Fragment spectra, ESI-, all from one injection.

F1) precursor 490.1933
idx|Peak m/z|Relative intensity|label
1|59.0138|999|C2H3O2-
2|163.0612|620|C6H11O5-
3|101.0243|394|C4H5O3-
4|73.0294|280|C3H5O2-
5|89.0244|270|C3H5O3-
6|71.0138|218|C3H3O2-
7|103.0401|201|C4H7O3-
8|143.0349|141|C6H7O4-
9|205.0721|138|C8H13O6-
10|430.1722|127|C19H28NO10-
11|265.0937|122|C10H17O8-
12|85.0295|105|C4H5O2-
13|325.1147|100|C12H21O10-
14|119.0350|99|C4H7O4-
15|131.0351|97|C5H7O4-
16|115.0400|69|C5H7O3-
17|87.0087|66|C3H3O3-
18|145.0510|47|C6H9O4-
19|119.0503|40|C8H7O-
ID: Ion formula C21H32NO12-; adduct and structure open. Estimated probability 0.93. Energy setting: 27.5.

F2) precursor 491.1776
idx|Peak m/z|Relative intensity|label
1|150.0324|999|C8H6O3-•
2|165.0558|884|C9H9O3-
3|59.0139|618|C2H3O2-
4|195.0662|523|C10H11O4-
5|177.0558|272|C10H9O3-
6|71.0137|241|C3H3O2-
7|162.0323|187|C9H6O3-•
8|89.0244|183|C3H5O3-
9|221.0817|156|C12H13O4-
10|96.9601|130|
11|180.0432|107|C9H8O4-•
12|113.0246|95|C5H5O3-
13|101.0244|92|C4H5O3-
ID: Ion formula C21H31O13-; adduct and structure open. Estimated probability 0.94. Energy setting: 27.5.

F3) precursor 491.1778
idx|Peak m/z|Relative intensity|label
1|150.0323|999|C8H6O3-•
2|165.0557|961|C9H9O3-
3|195.0664|559|C10H11O4-
4|59.0138|286|C2H3O2-
5|177.0558|279|C10H9O3-
6|162.0324|147|C9H6O3-•
7|180.0430|111|C9H8O4-•
8|71.0137|79|C3H3O2-
9|89.0246|49|C3H5O3-
10|96.9601|41|
ID: Ion formula C21H31O13-; adduct and structure open. Estimated probability 0.94. Energy setting: 27.5.

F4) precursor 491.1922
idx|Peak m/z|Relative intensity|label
1|329.1398|999|C19H21O5-
2|491.1929|472|C25H31O10- precursor
3|59.0139|323|C2H3O2-
4|311.1302|313|C19H19O4-
5|284.1064|230|C17H16O4-•
6|253.0868|228|C16H13O3-
7|299.1298|181|C18H19O4-
8|265.0878|176|C17H13O3-
9|296.1060|176|C18H16O4-•
10|226.0642|163|C14H10O3-•
11|235.0771|130|C16H11O2-
12|71.0140|124|C3H3O2-
13|101.0244|106|C4H5O3-
14|314.1174|102|C18H18O5-•
15|96.9603|63|
16|283.0975|62|C17H15O4-
17|57.0347|50|C3H5O-
18|281.0807|48|
19|61.9884|47|
20|249.1135|42|C14H17O4-
ID: Likely formula C25H32O10 ([M-H]-, ion C25H31O10-). Estimated probability 1.00. Energy setting: 27.5.
Ranked candidates for C25H32O10 [M-H]-: COc1cc(C2c3cc(O)ccc3CC(CO)C2COC2OC(CO)C(O)C(O)C2O)ccc1O, p=18% | COc1cc2c(cc1O)C(c1cccc(O)c1)C(COC1OC(CO)C(O)C(O)C1O)C(CO)C2 (in silico), p=3% | not listed, p=79%

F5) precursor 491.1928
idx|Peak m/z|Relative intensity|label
1|329.1399|999|C19H21O5-
2|162.0687|392|C10H10O2-•
3|299.1292|337|C18H19O4-
4|311.1294|239|C19H19O4-
5|491.1934|202|C25H31O10- precursor
6|175.0765|152|C11H11O2-
7|174.0683|150|C11H10O2-•
8|163.0766|134|C10H11O2-
9|122.0374|101|C7H6O2-•
10|296.1057|86|
11|176.0482|85|
12|59.0139|79|C2H3O2-
13|177.0558|62|C10H9O3-
14|191.0719|59|C11H11O3-
15|121.0295|47|C7H5O2-
16|194.0584|46|
17|149.0609|43|C9H9O2-
18|71.0138|41|C3H3O2-
ID: Likely formula C25H32O10 ([M-H]-, ion C25H31O10-). Estimated probability 0.98. Energy setting: 27.5.

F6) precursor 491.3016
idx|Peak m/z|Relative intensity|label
1|145.0296|999|C9H5O2-
2|491.3019|337|C28H43O7- precursor
3|117.0346|220|C8H5O-
4|399.2543|190|C25H35O4-
5|417.2652|126|C25H37O5-
6|119.0502|120|C8H7O-
7|271.2281|82|C16H31O3-
8|331.2646|71|C22H35O2-
9|163.0402|49|C9H7O3-
ID: Ion formula C28H43O7-; adduct and structure open. Likely class: Cinnamic acids and derivatives. Estimated probability 1.00. Energy setting: 27.5.

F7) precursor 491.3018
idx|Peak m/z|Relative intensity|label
1|145.0295|999|C9H5O2-
2|491.3021|302|C28H43O7- precursor
3|117.0346|243|C8H5O-
4|399.2545|201|C25H35O4-
5|119.0501|126|C8H7O-
6|417.2650|115|C25H37O5-
7|271.2281|86|C16H31O3-
8|331.2644|68|C22H35O2-
9|163.0401|60|C9H7O3-
ID: Ion formula C28H43O7-; adduct and structure open. Likely class: Cinnamic acids and derivatives. Estimated probability 1.00. Energy setting: 27.5.

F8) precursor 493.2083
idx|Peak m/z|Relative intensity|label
1|331.1555|999|C19H23O5-
2|301.1449|520|C18H21O4-
3|165.0920|316|C10H13O2-
4|313.1444|262|C19H21O4-
5|196.0742|249|C10H12O4-•
6|122.0373|247|C7H6O2-•
7|164.0843|136|C10H12O2-•
8|297.1131|114|C18H17O4-
9|298.1212|101|C18H18O4-•
10|59.0138|85|C2H3O2-
11|269.1181|79|C17H17O3-
12|177.0925|64|C11H13O2-
13|154.0275|63|
14|121.0292|57|C7H5O2-
15|286.1214|54|
16|137.0247|53|C7H5O3-
17|267.1024|52|C17H15O3-
18|71.0139|48|C3H3O2-
19|149.0604|43|C9H9O2-
ID: Likely formula C25H34O10 ([M-H]-, ion C25H33O10-). Estimated probability 0.98. Energy setting: 27.5.

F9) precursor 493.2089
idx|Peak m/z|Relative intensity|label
1|331.1556|999|C19H23O5-
2|59.0137|135|C2H3O2-
3|122.0370|121|C7H6O2-•
4|148.0533|60|
5|78.9591|56|
6|61.9883|53|
7|123.0448|48|C7H7O2-
ID: Likely formula C25H34O10 ([M-H]-, ion C25H33O10-). Estimated probability 0.97. Energy setting: 27.5.

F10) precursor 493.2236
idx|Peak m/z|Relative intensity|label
1|493.2240|999|C29H33O7- precursor
2|165.0558|188|C9H9O3-
3|123.0088|120|
4|124.0166|115|C6H4O3-•
5|136.0166|114|C7H4O3-•
6|191.0717|85|C11H11O3-
7|109.0295|78|C6H5O2-
8|137.0247|72|C7H5O3-
9|108.0218|69|C6H4O2-•
10|122.0374|64|C7H6O2-•
11|123.0451|64|C7H7O2-
12|151.0402|64|C8H7O3-
13|177.0918|64|C11H13O2-
14|341.1388|62|C20H21O5-
15|341.1764|62|C21H25O4-
16|355.1557|44|C21H23O5-
17|149.0606|41|C9H9O2-
18|121.0297|39|C7H5O2-
19|356.1628|39|C21H24O5-•
20|164.0484|36|C9H8O3-•
21|137.0611|34|C8H9O2-
22|111.0087|33|C5H3O3-
23|148.0534|31|C9H8O2-•
24|313.1419|31|
25|342.1483|30|C20H22O5-•
26|475.2135|30|C29H31O6-
27|163.0398|28|C9H7O3-
28|175.0764|27|C11H11O2-
ID: Likely formula C29H34O7 ([M-H]-, ion C29H33O7-). Estimated probability 0.99. Energy setting: 27.5.

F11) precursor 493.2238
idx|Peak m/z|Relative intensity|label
1|493.2240|999|C29H33O7- precursor
2|136.0166|211|C7H4O3-•
3|165.0556|196|C9H9O3-
4|151.0402|133|C8H7O3-
5|341.1765|128|C21H25O4-
6|124.0164|91|C6H4O3-•
7|123.0087|85|
8|137.0244|85|C7H5O3-
9|122.0374|78|C7H6O2-•
10|177.0925|78|C11H13O2-
11|109.0296|77|C6H5O2-
12|108.0217|72|C6H4O2-•
13|123.0452|69|C7H7O2-
14|148.0532|64|C9H8O2-•
15|175.0764|53|C11H11O2-
16|341.1393|48|C20H21O5-
17|203.1085|46|C13H15O2-
18|191.0712|42|C11H11O3-
19|164.0486|40|C9H8O3-•
20|121.0297|39|C7H5O2-
21|192.0794|34|C11H12O3-•
22|475.2122|32|C29H31O6-
23|204.1158|31|C13H16O2-•
24|137.0608|30|C8H9O2-
25|149.0609|30|C9H9O2-
26|205.1231|30|C13H17O2-
27|218.0948|28|C13H14O3-•
28|163.0401|26|C9H7O3-
ID: Likely formula C29H34O7 ([M-H]-, ion C29H33O7-). Estimated probability 0.99. Energy setting: 27.5.

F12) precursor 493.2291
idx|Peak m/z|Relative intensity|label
1|197.1185|999|C11H17O3-
2|59.0138|160|C2H3O2-
3|253.0932|92|C9H17O8-
4|331.1562|86|C19H23O5-
5|169.1231|60|C10H17O2-
6|433.2075|42|C20H33O10-
7|101.0245|41|C4H5O3-
ID: Ion formula C22H37O12-; adduct and structure open. Estimated probability 0.95. Energy setting: 27.5.

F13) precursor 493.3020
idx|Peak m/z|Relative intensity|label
1|59.0138|999|C2H3O2-
2|223.2069|569|C15H27O-
3|285.2073|495|C16H29O4-
4|267.1964|450|C16H27O3-
5|359.2442|348|C19H35O6-
6|91.0399|287|C3H7O3-
7|341.2339|226|C19H33O5-
8|89.0245|78|C3H5O3-
ID: Ion formula C24H45O10-; adduct and structure open. Estimated probability 0.98. Energy setting: 27.5.

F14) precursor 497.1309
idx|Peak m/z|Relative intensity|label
1|135.0453|999|C8H7O2-
2|179.0351|860|C9H7O4-
3|335.0779|392|
4|161.0246|313|C9H5O3-
5|497.1316|232|C22H25O13- precursor
6|93.0346|121|
7|59.0139|91|C2H3O2-
8|133.0297|74|C8H5O2-
9|61.9884|61|
10|96.9603|57|
11|137.0243|56|C7H5O3-
ID: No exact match. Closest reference: a known compound, O=C(C=Cc1ccc(O)c(O)c1)OC1C(O)C=CC(OC2OC(CO)C(O)C(O)C2O)C1O ([M-H]- 469.1351), shifted by +27.9949 (+CO). So [M-H]- of C22H26O13. The link is tentative. Energy setting: 27.5.

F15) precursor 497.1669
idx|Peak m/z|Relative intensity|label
1|93.0346|999|C6H5O-
2|137.0245|896|C7H5O3-
3|287.0921|155|C16H15O5-
4|96.9602|133|
5|123.0085|60|
ID: Likely formula C23H30O12 ([M-H]-, ion C23H29O12-). Estimated probability 0.97. Energy setting: 27.5.
Ranked candidates for C23H30O12 [M-H]-: COC1CC2C(O)C=C(COC(=O)c3ccc(O)cc3)C2C(OC2OC(CO)C(O)C(O)C2O)O1, p=17% | CC12CC3(O)CCC1(OC1OC(CO)C(O)C(O)C1O)C(COC(=O)c1ccc(O)cc1)C(O3)O2, p=8% | not listed, p=75%

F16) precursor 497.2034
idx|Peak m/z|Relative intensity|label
1|123.0089|999|
2|124.0166|506|C6H4O3-•
3|497.2025|326|C24H33O11- precursor
4|335.1502|241|C18H23O6-
5|291.1238|150|C16H19O5-
6|299.1294|137|C18H19O4-
7|95.0139|119|C5H3O2-
8|273.1133|117|C16H17O4-
9|191.0349|105|C10H7O4-
10|59.0138|93|C2H3O2-
11|317.1404|84|C18H21O5-
12|211.1337|64|C12H19O3-
ID: Tentative composition C24H33O11-. Estimated probability 0.63. Energy setting: 27.5.

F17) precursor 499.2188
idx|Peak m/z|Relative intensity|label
1|57.0345|999|C3H5O-
2|59.0139|518|C2H3O2-
3|99.0451|485|C5H7O2-
4|101.0245|340|C4H5O3-
5|161.0460|338|C6H9O5-
6|323.0984|305|C12H19O10-
7|71.0139|302|C3H3O2-
8|125.0244|255|C6H5O3-
9|73.0295|254|C3H5O2-
10|193.1231|247|C12H17O2-
11|217.1232|182|C14H17O2-
12|89.0246|102|C3H5O3-
13|123.0453|87|C7H7O2-
14|113.0245|79|C5H5O3-
15|309.2070|75|C18H29O4-
16|263.0784|61|C10H15O8-
17|85.0296|51|C4H5O2-
18|159.0465|50|
19|113.0611|49|C6H9O2-
20|235.1349|48|C14H19O3-
21|280.6982|48|
22|128.0724|47|
23|380.2356|44|
24|61.9884|41|
ID: Tentative composition C24H35O11-. Estimated probability 0.87. Energy setting: 27.5.

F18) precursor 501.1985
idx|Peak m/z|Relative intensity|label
1|59.0139|999|C2H3O2-
2|57.0345|575|C3H5O-
3|99.0452|526|C5H7O2-
4|125.0245|283|C6H5O3-
5|101.0245|259|C4H5O3-
6|71.0138|236|C3H3O2-
7|399.1667|176|C19H27O9-
8|357.1562|151|C17H25O8-
9|89.0244|141|C3H5O3-
10|501.1990|102|C23H33O12- precursor
11|113.0245|98|C5H5O3-
12|85.0295|90|C4H5O2-
13|177.0923|81|C11H13O2-
14|119.0351|61|C4H7O4-
15|73.0295|60|C3H5O2-
16|161.0455|42|C6H9O5-
17|83.0141|41|C4H3O2-
ID: Likely formula C23H34O12 ([M-H]-, ion C23H33O12-). Likely class: Saccharolipids. Estimated probability 0.99. Energy setting: 27.5.

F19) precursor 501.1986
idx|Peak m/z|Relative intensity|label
1|59.0139|999|C2H3O2-
2|71.0138|444|C3H3O2-
3|125.0244|271|C6H5O3-
4|101.0244|253|C4H5O3-
5|85.0295|216|C4H5O2-
6|73.0295|161|C3H5O2-
7|89.0242|161|C3H5O3-
8|103.0401|154|C4H7O3-
9|307.1032|130|C12H19O9-
10|163.0607|128|C6H11O5-
11|133.0659|101|C9H9O-
12|119.0352|90|C4H7O4-
13|83.0139|87|C4H3O2-
14|96.9603|78|
15|247.0823|78|C10H15O7-
16|113.0247|74|C5H5O3-
17|69.0347|63|C4H5O-
18|97.0294|63|C5H5O2-
19|131.0505|60|C9H7O-
ID: Likely formula C21H30O10 ([M+CH3COO]-, ion C23H33O12-). Estimated probability 0.95. Energy setting: 27.5.

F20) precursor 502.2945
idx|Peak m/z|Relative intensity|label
1|61.9883|999|
2|305.2490|651|C20H33O2-
3|78.9590|213|O3P-
4|502.2948|212|C25H45NO7P- precursor
5|196.0380|89|C5H11NO5P-
ID: [M-H]- of LPE 20:3, C25H46NO7P (rule-based lipid annotation). Double-bond position and branching are not determined. Energy setting: 27.5.

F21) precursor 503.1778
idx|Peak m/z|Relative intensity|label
1|197.0821|999|C10H13O4-
2|182.0586|724|C9H10O4-•
3|96.9600|503|
4|57.0345|446|C3H5O-
5|122.0373|244|C7H6O2-•
6|99.0451|182|C5H7O2-
7|125.0244|136|C6H5O3-
8|59.0139|134|C2H3O2-
9|101.0246|111|C4H5O3-
10|345.0264|62|
ID: Likely formula C22H32O13 ([M-H]-, ion C22H31O13-). Likely class: Saccharolipids. Estimated probability 0.98. Energy setting: 27.5.

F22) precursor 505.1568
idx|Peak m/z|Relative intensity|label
1|152.0480|999|C8H8O3-•
2|167.0714|975|C9H11O3-
3|461.1675|377|C20H29O12-
4|134.0374|352|C8H6O2-•
5|149.0609|295|C9H9O2-
6|99.0087|194|C4H3O3-
7|71.0138|189|C3H3O2-
8|122.0374|160|C7H6O2-•
9|111.0089|151|C5H3O3-
10|505.1570|148|C21H29O14- precursor
11|59.0138|132|C2H3O2-
12|161.0456|121|C6H9O5-
13|101.0244|109|C4H5O3-
14|73.0295|101|C3H5O2-
15|443.1579|86|C20H27O11-
16|85.0296|83|C4H5O2-
17|113.0247|83|C5H5O3-
18|96.9602|73|
19|431.1550|68|C19H27O11-
20|89.0248|57|C3H5O3-
21|475.1468|51|C20H27O13-
22|153.0556|44|C8H9O3-
23|307.1038|43|C12H19O9-
24|57.0346|42|C3H5O-
ID: Likely formula C21H30O14 ([M-H]-, ion C21H29O14-). Estimated probability 0.98. Energy setting: 27.5.

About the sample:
Species named by the depositors: Cycas revoluta
Acquired on: Q Exactive
Dataset: Reference metabolome of Cycas revoluta, several tissues, redundant spectra removed
